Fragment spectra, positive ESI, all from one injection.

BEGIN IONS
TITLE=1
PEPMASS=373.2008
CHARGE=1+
81.0701 13 C6H9+
107.0858 14 C8H11+
109.0650 12 C7H9O+
119.0857 16 C9H11+
121.1011 13 C9H13+
133.1007 15 C10H13+
145.1011 15 C11H13+
157.1010 14 C12H13+
161.0964 12 C11H13O+
171.1168 12 C13H15+
185.1326 11 C14H17+
195.1168 13 C15H15+
197.1321 11 C15H17+
199.1116 12 C14H15O+
207.1176 13 C16H15+
211.1125 13 C15H15O+
213.1276 12 C15H17O+
221.1328 12 C17H17+
225.1274 12 C16H17O+
239.1436 15 C17H19O+
253.1224 17 C17H17O2+
253.1601 16
267.1381 18 C18H19O2+
281.1176 13
281.1538 18 C19H21O2+ (C3H8O3 lost)
295.1335 15 C19H19O3+ (C3H10O2 lost)
295.1693 25 C20H23O2+ (C2H6O3 lost)
299.1638 12 C19H23O3+ (C3H6O2 lost)
313.1439 12 C19H21O4+ (C3H8O lost)
313.1794 27 C20H25O3+ (C2H4O2 lost)
323.1644 12 C21H23O3+ (CH6O2 lost)
327.1955 15 C21H27O3+ (CH2O2 lost)
341.1382 13
341.1744 25 C21H25O4+ (CH4O lost)
355.1900 28 C22H27O4+ (H2O lost)
373.1998 100 precursor
END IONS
Composition C22H29O5+; not identified further. (p = 1.00). RT = 589 s

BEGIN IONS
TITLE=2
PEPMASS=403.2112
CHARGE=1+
93.0700 11 C7H9+
107.0855 12 C8H11+
119.0855 12 C9H11+
121.1014 13 C9H13+
123.0807 11 C8H11O+
133.1012 12 C10H13+
145.1010 12 C11H13+
159.1169 11 C12H15+
171.1168 12 C13H15+
173.0962 12 C12H13O+
183.1163 12 C14H15+
195.1169 11 C15H15+
209.1336 14
215.1071 10 C14H15O2+
223.1487 10 C17H19+
229.1223 11 C15H17O2+
251.1436 13 C18H19O+
255.1381 10 C17H19O2+
265.1587 14 C19H21O+
269.1532 11 C18H21O2+
279.1382 11
283.1387 14
283.1700 13 C19H23O2+
293.1536 15 C20H21O2+
297.1853 11 C20H25O2+
307.1691 10 C21H23O2+ (C2H8O4 lost)
311.1643 23 C20H23O3+ (C3H8O3 lost)
325.1800 22 C21H25O3+ (C2H6O3 lost)
329.1739 11 C20H25O4+ (C3H6O2 lost)
343.1902 18 C21H27O4+ (C2H4O2 lost)
353.1747 10 C22H25O4+ (CH6O2 lost)
357.2056 13 C22H29O4+ (CH2O2 lost)
371.1859 17 C22H27O5+ (CH4O lost)
385.1983 21
385.2401 10
403.2099 100 precursor
END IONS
Composition C23H31O6+; not identified further. (p = 1.00). RT = 590 s

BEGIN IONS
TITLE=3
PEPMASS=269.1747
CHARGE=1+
81.0700 2
83.0857 2
93.0700 2
95.0855 7 C7H11+
107.0856 6 C8H11+
109.1012 21 C8H13+
111.0805 4
119.0854 2
121.1012 3
123.0805 3
123.1166 3
125.0960 6 C8H13O+
135.0804 13 C9H11O+
135.1167 3
137.0961 9 C9H13O+
139.0754 13 C8H11O2+
149.1324 13 C11H17+
151.1120 2
151.1482 12 C11H19+
153.0908 5 C9H13O2+
167.1069 4 C10H15O2+
167.1431 9 C11H19O+
173.1325 3
175.1483 5 C13H19+ (C2H6O4 lost)
177.1277 3
191.1432 8 C13H19O+ (C2H6O3 lost)
193.1588 9 C13H21O+ (C2H4O3 lost)
195.1026 4
195.1380 100 C12H19O2+ (C3H6O2 lost)
209.0986 2
209.1327 4
209.1539 8 C13H21O2+ (C2H4O2 lost)
213.1121 3
223.1482 2
237.1486 8 C14H21O3+ (CH4O lost)
269.1754 14 precursor
END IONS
Likely formula C15H24O4 ([M+H]+, ion C15H25O4+). (p = 0.91). RT = 590 s

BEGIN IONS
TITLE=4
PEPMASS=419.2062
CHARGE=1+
81.0701 11 C6H9+
95.0855 12 C7H11+
107.0854 14 C8H11+
109.0651 9 C7H9O+
119.0855 15 C9H11+
121.1012 13 C9H13+
133.1015 10 C10H13+
145.1013 11 C11H13+
157.1008 13 C12H13+
159.0807 10 C11H11O+
159.1169 11 C12H15+
161.0962 12 C11H13O+
171.1171 9 C13H15+
173.0965 12 C12H13O+
183.1163 13 C14H15+
197.1333 10 C15H17+
199.1124 9 C14H15O+
211.1125 9 C15H15O+
211.1487 10 C16H19+
213.1283 10 C15H17O+
225.1276 13 C16H17O+
239.1440 12 C17H19O+
267.1385 10 C18H19O2+
281.1545 13 C19H21O2+
285.1503 12
295.1709 12
299.1661 9
309.1496 10
327.1607 10
341.1769 13
341.2091 12
359.1857 10 C21H27O5+ (C2H4O2 lost)
383.1841 11 C23H27O5+ (2 H2O lost)
387.1766 12
401.2345 10
419.2058 100 precursor
END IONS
Composition C23H31O7+; not identified further. Likely class: Prenol lipids. (p = 1.00). RT = 590 s

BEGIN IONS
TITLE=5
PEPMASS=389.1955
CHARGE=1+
95.0854 13 C7H11+
107.0853 17 C8H11+
109.1011 15 C8H13+
119.0859 15 C9H11+
121.1012 12 C9H13+
147.1169 12 C11H15+
157.1009 18 C12H13+
159.1169 15 C12H15+
171.1169 19 C13H15+
173.0964 12 C12H13O+
183.1159 13 C14H15+
185.1324 14 C14H17+
197.1327 12 C15H17+
199.1118 12 C14H15O+
209.1328 12 C16H17+
211.1121 12 C15H15O+
223.1481 13 C17H19+
237.1275 17 C17H17O+
251.1438 22 C18H19O+
255.1379 19 C17H19O2+
269.1537 18 C18H21O2+
279.1387 12 C19H19O2+
283.1700 18 C19H23O2+
293.1534 12 C20H21O2+ (C2H8O4 lost)
297.1481 23 C19H21O3+ (C3H8O3 lost)
297.1855 13 C20H25O2+ (C2H4O4 lost)
311.1640 26 C20H23O3+ (C2H6O3 lost)
329.1371 13
329.1750 23 C20H25O4+ (C2H4O2 lost)
339.1588 17 C21H23O4+ (CH6O2 lost)
343.1915 12 C21H27O4+ (CH2O2 lost)
353.1729 16
357.1694 26 C21H25O5+ (CH4O lost)
371.1830 16
371.2231 13
389.1936 100 precursor
END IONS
Composition C22H29O6+; not identified further. (p = 1.00). RT = 591 s

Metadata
Source given for the study: environmental samples
MS platform: Q Exactive
Method: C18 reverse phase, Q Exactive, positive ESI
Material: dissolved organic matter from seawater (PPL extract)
Extract: solid phase extraction (PPL), methanol
Dataset: Lab ETNP 2017 and 2018
